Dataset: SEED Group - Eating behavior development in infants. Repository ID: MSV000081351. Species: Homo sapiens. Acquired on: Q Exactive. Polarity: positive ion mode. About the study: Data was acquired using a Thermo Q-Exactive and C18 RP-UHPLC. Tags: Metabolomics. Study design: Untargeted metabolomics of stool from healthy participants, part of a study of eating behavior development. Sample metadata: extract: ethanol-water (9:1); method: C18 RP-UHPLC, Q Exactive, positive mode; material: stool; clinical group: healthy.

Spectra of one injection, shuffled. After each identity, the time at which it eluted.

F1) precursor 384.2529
135.0439 | 999 <C8H7O2+>
384.2531 | 456 <C24H34NO3+ precursor>
86.0964 | 316 <C5H12N+>
283.1685 | 155 <C19H23O2+>
161.0597 | 123 <C10H9O2+>
131.0491 | 104 <C9H7O+>
187.0752 | 93 <C12H11O2+>
57.0703 | 89 <C4H9+>
123.0439 | 66 <C7H7O2+>
175.0752 | 60 <C11H11O2+>
173.0595 | 57 <C11H9O2+>
67.0545 | 56 <C5H7+>
74.0966 | 42 <C4H12N+>
81.0699 | 40 <C6H9+>
149.0597 | 39 <C9H9O2+>
311.1629 | 39 <C20H23O3+ (C4H11N lost)>
95.0854 | 36 <C7H11+>
128.1070 | 34 <C7H14NO+>
136.0472 | 33
79.0543 | 31
93.0698 | 31
145.0646 | 30
[M+H]+ of guineensine (C24H33NO3); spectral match. CC(C)CNC(=O)C=CC=CCCCCCCC=Cc1ccc2c(c1)OCO2 Chain isomers are possible. Compound class: Organoheterocyclic compounds / Benzodioxoles. It comes off at 7.3 min.

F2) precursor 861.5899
861.5903 | 999 <C44H86NaO14+ precursor>
89.0597 | 190 <C4H9O2+>
59.0496 | 148 <C3H7O+>
133.0859 | 130 <C6H13O3+>
81.0699 | 79 <C6H9+>
67.0544 | 76 <C5H7+>
95.0854 | 72 <C7H11+>
87.0440 | 69 <C4H7O2+>
91.0539 | 68 <C7H7+>
93.0698 | 61 <C7H9+>
57.0705 | 60 <C4H9+>
255.2316 | 60 <C16H31O2+>
171.1374 | 47 <C10H19O2+>
838.5449 | 41
300.0620 | 40
105.0698 | 37 <C8H9+>
161.1332 | 34 <C12H17+>
85.0273 | 33
71.0858 | 31 <C5H11+>
57.0338 | 29 <C3H5O+>
58.8939 | 27
C44H86NaO14+; most likely C44H86O14 as [M+Na]+. No structure assigned. This ion alone may not settle the call. It comes off at 9.0 min.

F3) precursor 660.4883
89.0597 | 999 <C4H9O2+>
133.0859 | 524 <C6H13O3+>
330.2059 | 301 <C20H28NO3+>
85.1012 | 196 <C6H13+>
135.0439 | 175 <C8H7O2+>
71.0858 | 170 <C5H11+>
72.0810 | 165
57.0703 | 145 <C4H9+>
177.1120 | 134 <C8H17O4+>
331.2092 | 117
87.0441 | 100 <C4H7O2+>
117.0909 | 47 <C6H13O2+>
73.0650 | 45 <C4H9O+>
70.0654 | 36
98.0600 | 36
141.1637 | 31
131.0702 | 31
221.1382 | 27
99.1167 | 26
208.1695 | 23
83.0855 | 21
136.0475 | 21
Composition C32H70NO12+; not identified further. Likely class: Organooxygen compounds. It comes off at 6.2 min.

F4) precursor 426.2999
426.2998 | 999 <C27H40NO3+ precursor>
135.0440 | 633 <C8H7O2+>
86.0965 | 583 <C5H12N+>
98.0964 | 342 <C6H12N+>
84.0808 | 235 <C5H10N+>
112.0756 | 113 <C6H10NO+>
161.0598 | 99 <C10H9O2+>
341.2115 | 93 <C22H29O3+ (C5H11N lost)>
69.0702 | 55 <C5H9+>
304.2622 | 47 <C20H34NO+>
264.2680 | 42 <C18H34N+>
131.0490 | 38 <C9H7O+>
81.0699 | 30 <C6H9+>
95.0853 | 26 <C7H11+>
136.0475 | 24
175.0752 | 22
343.2266 | 20
109.1012 | 20
67.0546 | 16
163.0756 | 16
133.0649 | 15
145.0649 | 14
C27H40NO3+; most likely C27H39NO3 as [M+H]+. No structure assigned. Likely class: Benzodioxoles. It comes off at 8.3 min.
Possible structures for C27H39NO3 [M+H]+ (probability): O=C(C=CCCCCCCCCCCC=Cc1ccc2c(c1)OCO2)N1CCCCC1 (in silico) (17%); other (83%)

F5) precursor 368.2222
135.0440 | 999 <C8H7O2+>
86.0965 | 763 <C5H12N+>
112.0757 | 718 <C6H10NO+>
368.2220 | 503 <C23H30NO3+ precursor>
69.0702 | 227 <C5H9+>
255.1378 | 157 <C17H19O2+>
133.1011 | 118 <C10H13+>
84.0809 | 100 <C5H10N+>
98.0964 | 87 <C6H12N+>
91.0542 | 69 <C7H7+>
131.0491 | 68 <C9H7O+>
215.1067 | 61 <C14H15O2+>
161.0597 | 53 <C10H9O2+>
173.0596 | 50 <C11H9O2+>
140.1069 | 49
246.1855 | 48 <C16H24NO+>
95.0854 | 43 <C7H11+>
81.0700 | 41 <C6H9+>
185.0596 | 35 <C12H9O2+>
81.0335 | 34 <C5H5O+>
187.0753 | 34 <C12H11O2+>
185.0958 | 29
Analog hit: Pipernonaline | O=C(C=CCCCCC=Cc1ccc2c(c1)OCO2)N1CCCCC1 | [M+H]+ | delta +26.0157 | +C2H2. 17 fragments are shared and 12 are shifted. Ion C23H30NO3+, neutral C23H29NO3. Suggests C2H2 more (two carbons and a double bond). The scaffold is a hypothesis. It comes off at 6.9 min.

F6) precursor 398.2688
135.0440 | 999 <C8H7O2+>
398.2685 | 462 <C25H36NO3+ precursor>
100.1120 | 160 <C6H14N+>
283.1685 | 147 <C19H23O2+>
161.0598 | 125 <C10H9O2+>
131.0491 | 118 <C9H7O+>
187.0753 | 92 <C12H11O2+>
71.0858 | 67 <C5H11+>
175.0753 | 61 <C11H11O2+>
67.0546 | 58 <C5H7+>
123.0440 | 58 <C7H7O2+>
173.0597 | 58 <C11H9O2+>
81.0700 | 51 <C6H9+>
136.0474 | 48
95.0856 | 47 <C7H11+>
311.1635 | 43 <C20H23O3+ (C5H13N lost)>
149.0596 | 41 <C9H9O2+>
88.1121 | 40 <C5H14N+>
142.1226 | 39 <C8H16NO+>
93.0698 | 39
201.0907 | 31 <C13H13O2+>
69.0702 | 31
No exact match. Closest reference: guineensine, CC(C)CNC(=O)C=CC=CCCCCCCC=Cc1ccc2c(c1)OCO2 ([M+H]+ 384.2533), shifted by +14.0157 (+CH2). 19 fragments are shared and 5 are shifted. Likely C25H35NO3, observed as [M+H]+. Suggests one more CH2 (methylated form or homolog). The scaffold is a hypothesis. It comes off at 7.5 min.

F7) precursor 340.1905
112.0756 | 999 <C6H10NO+>
340.1908 | 897 <C21H26NO3+ precursor>
179.1304 | 581 <C11H17NO+•>
131.0491 | 561 <C9H7O+>
161.0597 | 398 <C10H9O2+>
138.0913 | 125 <C8H12NO+>
86.0965 | 111 <C5H12N+>
164.1070 | 100 <C10H14NO+>
84.0808 | 96 <C5H10N+>
69.0701 | 93 <C5H9+>
227.1066 | 65 <C15H15O2+>
103.0542 | 61 <C8H7+>
85.0887 | 41
255.1014 | 39
135.0438 | 34
178.1226 | 28
151.0992 | 25
180.1337 | 23
113.0789 | 21
Composition C21H26NO3+; not identified further. Likely class: Benzodioxoles. It comes off at 6.3 min.

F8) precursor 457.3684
411.3621 | 999 <C29H47O+ (CH2O2 lost)>
163.1481 | 585 <C12H19+>
203.1794 | 574 <C15H23+>
95.0855 | 573 <C7H11+>
191.1793 | 500 <C14H23+>
189.1636 | 372 <C14H21+>
109.1012 | 301 <C8H13+>
121.1012 | 298 <C9H13+>
107.0855 | 270 <C8H11+>
177.1640 | 238 <C13H21+>
135.1167 | 218 <C10H15+>
149.1325 | 215 <C11H17+>
81.0700 | 193 <C6H9+>
133.1012 | 181 <C10H13+>
231.2108 | 175 <C17H27+>
119.0855 | 161 <C9H11+>
161.1324 | 161 <C12H17+>
217.1951 | 154 <C16H25+>
205.1949 | 151 <C15H25+>
313.2038 | 148
175.1483 | 145 <C13H19+>
147.1168 | 136 <C11H15+>
C30H49O3+; most likely C30H48O3 as [M+H]+. No structure assigned. Likely class: Prenol lipids. It comes off at 7.6 min.
Possible structures for C30H48O3 [M+H]+ (probability): Oleanolic acid, CC1(C)CCC2(C(=O)O)CCC3(C)C(=CCC4C5(C)CCC(O)C(C)(C)C5CCC43C)C2C1 (30%); Ursolic acid, CC1CCC2(C(=O)O)CCC3(C)C(=CCC4C5(C)CCC(O)C(C)(C)C5CCC43C)C2C1C (15%); CC(C)=C1CCC2(C(=O)O)CCC3(C)C(CCC4C5(C)CCC(O)C(C)(C)C5CCC43C)C12 (8%); 28-oxoallobetulin, CC1(C)CCC23CCC4(C)C(CCC5C6(C)CCC(O)C(C)(C)C6CCC54C)C2C1OC3=O (4%); Maprounic acid, CC1(C)CCC2(C(=O)O)CC=C3C(C)(CCC4C3(C)CCC3C(C)(C)C(O)CCC43C)C2C1 (3%); other (40%)

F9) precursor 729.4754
283.2626 | 999 <C18H35O2+>
284.2660 | 318
103.0389 | 195 <C4H7O3+>
89.0597 | 189 <C4H9O2+>
729.4766 | 172 <C37H70NaO12+ precursor>
133.0858 | 99 <C6H13O3+>
87.0441 | 83 <C4H7O2+>
95.0854 | 38
57.0703 | 36
71.0857 | 35
59.0496 | 28
81.0700 | 28
131.0701 | 27
447.3461 | 26
85.1013 | 25
177.1124 | 24
147.0651 | 21
C37H70NaO12+; most likely C37H70O12 as [M+Na]+. No structure assigned. This ion alone may not settle the call. It comes off at 7.9 min.

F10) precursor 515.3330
515.3334 | 999 <C29H48NaO6+ precursor>
497.3220 | 263 <C29H46NaO5+ (H2O lost)>
89.0597 | 117
71.0858 | 70 <C5H11+>
57.0703 | 56 <C4H9+>
133.0859 | 45
95.0855 | 33 <C7H11+>
81.0700 | 31 <C6H9+>
498.3263 | 28
213.1842 | 26 <C13H25O2+>
107.0854 | 26 <C8H11+>
87.0442 | 24 <C4H7O2+>
93.0697 | 24 <C7H9+>
119.0857 | 23 <C9H11+>
161.1328 | 23 <C12H17+>
67.0545 | 22 <C5H7+>
479.3101 | 21
121.1012 | 21 <C9H13+>
121.0648 | 19 <C8H9O+>
73.0287 | 18 <C3H5O2+>
214.1879 | 18
177.1127 | 17
C29H48NaO6+; most likely C29H48O6 as [M+Na]+. No structure assigned. It comes off at 6.3 min.

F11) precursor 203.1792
147.1168 | 999 <C11H15+ (C4H8 lost)>
105.0699 | 991 <C8H9+ (C7H14 lost)>
203.1795 | 783 <C15H23+ precursor>
119.0855 | 357 <C9H11+ (C6H12 lost)>
133.1011 | 352 <C10H13+ (C5H10 lost)>
95.0855 | 302 <C7H11+>
161.1325 | 296 <C12H17+ (C3H6 lost)>
109.1012 | 238 <C8H13+ (C7H10 lost)>
81.0700 | 184 <C6H9+>
121.1011 | 137 <C9H13+ (C6H10 lost)>
107.0855 | 136 <C8H11+ (C7H12 lost)>
175.1481 | 126 <C13H19+ (C2H4 lost)>
69.0702 | 109 <C5H9+>
57.0703 | 84 <C4H9+>
91.0542 | 84 <C7H7+>
123.1167 | 64 <C9H15+ (C6H8 lost)>
93.0699 | 63 <C7H9+>
67.0545 | 48 <C5H7+>
148.1199 | 45
83.0856 | 37
135.1168 | 35
55.0547 | 32
Composition C15H23+; not identified further. It comes off at 6.2 min.

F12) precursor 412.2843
135.0439 | 999 <C8H7O2+>
412.2841 | 386 <C26H38NO3+ precursor>
339.1955 | 291 <C22H27O3+ (C4H11N lost)>
86.0964 | 276 <C5H12N+>
161.0596 | 167 <C10H9O2+>
131.0490 | 103 <C9H7O+>
311.1999 | 79 <C21H27O2+>
123.0440 | 78 <C7H7O2+>
57.0703 | 76 <C4H9+>
67.0545 | 65 <C5H7+>
175.0753 | 61 <C11H11O2+>
81.0700 | 60 <C6H9+>
149.0597 | 56 <C9H9O2+>
95.0854 | 48 <C7H11+>
136.0473 | 48
340.1988 | 43
163.0750 | 40 <C10H11O2+>
93.0699 | 39 <C7H9+>
173.0597 | 36 <C11H9O2+>
74.0966 | 36 <C4H12N+>
187.0751 | 35 <C12H11O2+>
290.2472 | 35 <C19H32NO+>
[M+H]+ of Brachystamide b (C26H37NO3); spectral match. CC(C)CNC(=O)C=CC=CCCCCCCCCC=Cc1ccc2c(c1)OCO2 The spectrum does not place double bonds or branches. Class: Benzodioxoles. It comes off at 7.8 min.

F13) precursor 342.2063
135.0440 | 999 <C8H7O2+>
86.0965 | 697 <C5H12N+ (piece *N1CCCCC1)>
112.0757 | 502 <C6H10NO+ (piece *C(=O)N1CCCCC1)>
342.2065 | 398 <C21H28NO3+ precursor>
131.0491 | 370 <C9H7O+>
161.0597 | 248 <C10H9O2+ (piece *CC=Cc1ccc2c(c1)OCO2)>
69.0702 | 141 <C5H9+>
220.1697 | 140 <C14H22NO+ (piece *C=CCCCCC=CC(=O)N1CCCCC1)>
215.1068 | 133 <C14H15O2+>
84.0809 | 129 <C5H10N+ tetrahydropyridinium (piperidine type)>
229.1223 | 77 <C15H17O2+ (piece *C=CCCCCC=Cc1ccc2c(c1)OCO2)>
175.0754 | 68 <C11H11O2+ (piece *CCC=Cc1ccc2c(c1)OCO2)>
154.1226 | 59 <C9H16NO+ (piece *CC=CC(=O)N1CCCCC1)>
257.1170 | 57 <C16H17O3+ (piece *C(=O)C=CCCCCC=Cc1ccc2c(c1)OCO2)>
103.0541 | 48
185.0961 | 48 <C13H13O+>
181.1462 | 35
136.0475 | 31
173.0596 | 30 <C11H9O2+>
107.0855 | 29 <C8H11+>
239.1071 | 22 <C16H15O2+>
135.0793 | 22
Level 2: Pipernonaline | C21H27NO3 | [M+H]+ | O=C(C=CCCCCC=Cc1ccc2c(c1)OCO2)N1CCCCC1. Compound class: Benzodioxoles. It comes off at 6.4 min.

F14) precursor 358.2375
135.0439 | 999 <C8H7O2+>
358.2386 | 285 <C22H32NO3+ precursor>
86.0964 | 195 <C5H12N+>
161.0597 | 149 <C10H9O2+>
81.0700 | 141 <C6H9+>
285.1479 | 133 <C18H21O3+ (C4H11N lost)>
95.0854 | 124 <C7H11+>
135.1167 | 93
57.0703 | 86 <C4H9+>
74.0966 | 68 <C4H12N+>
147.1167 | 64
187.0752 | 63 <C12H11O2+>
131.0491 | 62 <C9H7O+>
121.1011 | 61
159.0440 | 60 <C10H7O2+>
161.1324 | 59
107.0854 | 55
257.1533 | 51 <C17H21O2+>
93.0698 | 50
175.0752 | 48 <C11H11O2+>
109.1012 | 48 <C8H13+>
67.0545 | 46 <C5H7+>
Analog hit: guineensine | CC(C)CNC(=O)C=CC=CCCCCCCC=Cc1ccc2c(c1)OCO2 | [M+H]+ | delta -26.0157 | -C2H2. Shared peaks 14, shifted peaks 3. Ion C22H32NO3+, neutral C22H31NO3. The formula is firmer than the structure. It comes off at 6.8 min.

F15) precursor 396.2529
396.2532 | 999 <C25H34NO3+ precursor>
135.0439 | 531 <C8H7O2+>
98.0964 | 245 <C6H12N+>
112.0756 | 211 <C6H10NO+>
86.0965 | 189 <C5H12N+>
69.0702 | 88 <C5H9+>
161.0597 | 82 <C10H9O2+>
131.0491 | 79 <C9H7O+>
283.1684 | 71
187.0751 | 61 <C12H11O2+>
84.0808 | 47 <C5H10N+>
140.1069 | 38 <C8H14NO+>
81.0336 | 35 <C5H5O+>
173.0596 | 33 <C11H9O2+>
67.0545 | 23 <C5H7+>
175.0749 | 22 <C11H11O2+>
107.0490 | 21 <C7H7O+>
311.1631 | 21
79.0543 | 19 <C6H7+>
81.0701 | 17 <C6H9+>
145.0647 | 17 <C10H9O+>
95.0856 | 17 <C7H11+>
[M+H]+ of Piperchabamide c (C25H33NO3); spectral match. O=C(C=CC=CCCCCCCC=Cc1ccc2c(c1)OCO2)N1CCCCC1 Chain, branch and double-bond positions are not determined. Compound class: Organoheterocyclic compounds > Benzodioxoles. It comes off at 7.5 min.

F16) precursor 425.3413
165.0910 | 999 <C10H13O2+>
95.0855 | 177 <C7H11+>
81.0700 | 173 <C6H9+>
385.1782 | 160
109.1012 | 123 <C8H13+>
69.0702 | 112 <C5H9+>
205.1222 | 99 <C13H17O2+>
137.1324 | 90 <C10H17+>
123.1167 | 79 <C9H15+>
425.3421 | 72 <C29H45O2+ precursor>
191.1066 | 63 <C12H15O2+>
83.0856 | 58 <C6H11+>
217.1223 | 56 <C14H17O2+>
203.1064 | 53 <C13H15O2+>
149.0963 | 46 <C10H13O+>
166.0956 | 43
97.1011 | 40 <C7H13+>
177.0912 | 38
135.1167 | 35
59.0496 | 33
67.0545 | 33
231.1379 | 32
Composition C29H45O2+; not identified further. Likely class: Prenol lipids. It comes off at 6.4 min.

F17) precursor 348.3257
348.3262 | 999 <C23H42NO+ precursor>
86.0964 | 100 <C5H12N+>
112.0756 | 76 <C6H10NO+>
81.0336 | 66 <C5H5O+>
69.0701 | 55 <C5H9+>
95.0490 | 32 <C6H7O+>
81.0700 | 26 <C6H9+>
95.0855 | 25 <C7H11+>
83.0856 | 22 <C6H11+>
67.0546 | 19 <C5H7+>
79.0543 | 18 <C6H7+>
84.0808 | 16 <C5H10N+>
97.1012 | 15 <C7H13+>
263.2366 | 15 <C18H31O+ (C5H11N lost)>
109.1011 | 13 <C8H13+>
107.0854 | 13 <C8H11+>
55.0547 | 11 <C4H7+>
93.0700 | 11 <C7H9+>
119.0854 | 10 <C9H11+>
55.0183 | 10 <C3H3O+>
57.0703 | 10 <C4H9+>
133.1011 | 10 <C10H13+>
Composition C23H42NO+; not identified further. Likely class: Piperidines. It comes off at 9.1 min.

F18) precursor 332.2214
135.0440 | 999 <C8H7O2+>
74.0967 | 450 <C4H12N+>
332.2217 | 141 <C20H30NO3+ precursor>
57.0703 | 108 <C4H9+>
210.1852 | 68 <C13H24NO+>
86.0965 | 59 <C5H12N+>
69.0702 | 41 <C5H9+>
241.1223 | 36
72.0810 | 36
136.0474 | 27
175.0754 | 21
Composition C20H30NO3+; not identified further. Likely class: Benzodioxoles. It comes off at 6.3 min.

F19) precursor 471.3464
471.3470 | 999 <C30H47O4+ precursor>
189.1636 | 174 <C14H21+>
235.1691 | 95 <C15H23O2+>
425.3412 | 87 <C29H45O2+ (CH2O2 lost)>
175.1480 | 84 <C13H19+>
217.1587 | 78 <C15H21O+>
95.0854 | 62 <C7H11+>
119.0854 | 57 <C9H11+>
135.1166 | 56 <C10H15+>
121.1010 | 48 <C9H13+>
107.0854 | 47 <C8H11+>
133.1010 | 40 <C10H13+>
271.2054 | 38 <C19H27O+>
109.1011 | 37 <C8H13+>
191.1792 | 33 <C14H23+>
93.0698 | 30 <C7H9+>
105.0698 | 29
81.0700 | 29 <C6H9+>
199.1480 | 27 <C15H19+>
161.1324 | 27 <C12H17+>
147.1167 | 25 <C11H15+>
123.1167 | 25 <C9H15+>
Tentative: enoxolone (C30H46O4, [M+H]+), C1CC2(C)C(C(=O)C=C3C4CC(C)(C(=O)O)CCC4(C)CCC32C)C2(C)CCC(O)C(C)(C)C12, or a close isomer. The spectrum does not separate it from CC1(C(=O)O)CCC2(C)CCC3(C)C(=C2C1)CC(=O)C1C2(C)CCC(O)C(C)(C)C2CCC13C. Class: Lipids and lipid-like molecules / Prenol lipids. It comes off at 6.4 min.

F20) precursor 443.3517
165.0910 | 999 <C10H13O2+>
203.1794 | 316
69.0702 | 227 <C5H9+>
95.0854 | 223 <C7H11+>
81.0700 | 211 <C6H9+>
147.1167 | 171 <C11H15+>
109.1011 | 155 <C8H13+>
119.0854 | 145 <C9H11+>
205.1222 | 119 <C13H17O2+>
133.1011 | 112 <C10H13+>
123.1167 | 93 <C9H15+>
105.0698 | 91 <C8H9+>
83.0856 | 86 <C6H11+>
91.0541 | 75 <C7H7+>
67.0545 | 75 <C5H7+>
149.0961 | 72
191.1065 | 69 <C12H15O2+>
55.0547 | 69 <C4H7+>
161.1325 | 66 <C12H17+>
107.0854 | 63 <C8H11+>
93.0698 | 62 <C7H9+>
137.1324 | 60
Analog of ergocalciferol (C=C1CCC(O)CC1=CC=C1CCCC2(C)C1CCC2C(C)C=CC(C)C(C)C); mass difference +46.0055, +CH2O2. 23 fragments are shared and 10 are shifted. Likely C29H46O3, observed as [M+H]+. Treat the relationship as a lead only. It comes off at 6.4 min.

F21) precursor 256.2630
256.2633 | 999 <C16H34NO+ precursor>
57.0704 | 123 <C4H9+>
88.0757 | 102 <C4H10NO+>
89.0598 | 97
232.9283 | 81
69.0702 | 71 <C5H9+>
83.0856 | 69 <C6H11+>
71.0858 | 67 <C5H11+>
81.0701 | 57 <C6H9+>
133.0856 | 55
239.1490 | 52
95.0855 | 50 <C7H11+>
97.1011 | 49 <C7H13+>
121.1009 | 47 <C9H13+>
219.2111 | 39
135.1167 | 39 <C10H15+>
102.0912 | 37 <C5H12NO+>
55.0547 | 34 <C4H7+>
250.9389 | 33
84.9597 | 31
107.0853 | 30 <C8H11+>
204.9339 | 27
Composition C16H34NO+; not identified further. It comes off at 7.6 min.

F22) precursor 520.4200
227.2006 | 999 <C14H27O2+>
171.1380 | 885 <C10H19O2+>
89.0597 | 167
133.0858 | 114
311.2945 | 78 <C20H39O2+>
228.2043 | 53
57.0704 | 38
172.1416 | 36
177.1122 | 34
479.3246 | 27
Composition C28H58NO7+; not identified further. It comes off at 8.9 min.

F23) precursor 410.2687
410.2685 | 999 <C26H36NO3+ precursor>
135.0439 | 558 <C8H7O2+>
98.0600 | 210
84.0808 | 210 <C5H10N+>
339.1953 | 140 <C22H27O3+ (C4H9N lost)>
72.0810 | 134 <C4H10N+>
161.0599 | 85 <C10H9O2+>
131.0489 | 74 <C9H7O+>
126.0910 | 47 <C7H12NO+>
311.1993 | 45 <C21H27O2+ (C5H9NO lost)>
341.2107 | 37
55.0547 | 37 <C4H7+>
175.0752 | 36 <C11H11O2+>
70.0655 | 35
81.0335 | 33 <C5H5O+>
81.0699 | 32 <C6H9+>
67.0545 | 31 <C5H7+>
95.0853 | 29 <C7H11+>
288.2302 | 28
173.0594 | 22 <C11H9O2+>
121.1008 | 22 <C9H13+>
149.0594 | 21 <C9H9O2+>
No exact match. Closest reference: Brachystamide b, CC(C)CNC(=O)C=CC=CCCCCCCCCC=Cc1ccc2c(c1)OCO2 ([M+H]+ 412.2846), shifted by -2.0157 (-H2). 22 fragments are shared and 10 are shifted. Ion C26H36NO3+, neutral C26H35NO3. Treat the relationship as a lead only. It comes off at 7.8 min.

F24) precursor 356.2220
95.0855 | 999 <C7H11+>
135.1167 | 746 <C10H15+>
81.0700 | 690 <C6H9+>
121.1011 | 608 <C9H13+>
107.0855 | 476 <C8H11+>
109.1012 | 465 <C8H13+>
93.0699 | 465 <C7H9+>
177.1638 | 438 <C13H21+>
67.0545 | 356 <C5H7+>
133.1011 | 278 <C10H13+>
79.0544 | 275 <C6H7+>
356.2234 | 268 <C22H30NO3+ precursor>
135.0440 | 268 <C8H7O2+>
217.1953 | 223 <C16H25+>
147.1168 | 211 <C11H15+>
123.1169 | 186 <C9H15+>
69.0338 | 185 <C4H5O+>
69.0702 | 182 <C5H9+>
161.1326 | 171 <C12H17+>
255.1381 | 168 <C17H19O2+>
74.0967 | 166 <C4H12N+>
57.0703 | 151 <C4H9+>
Composition C22H30NO3+; not identified further. It comes off at 6.1 min.
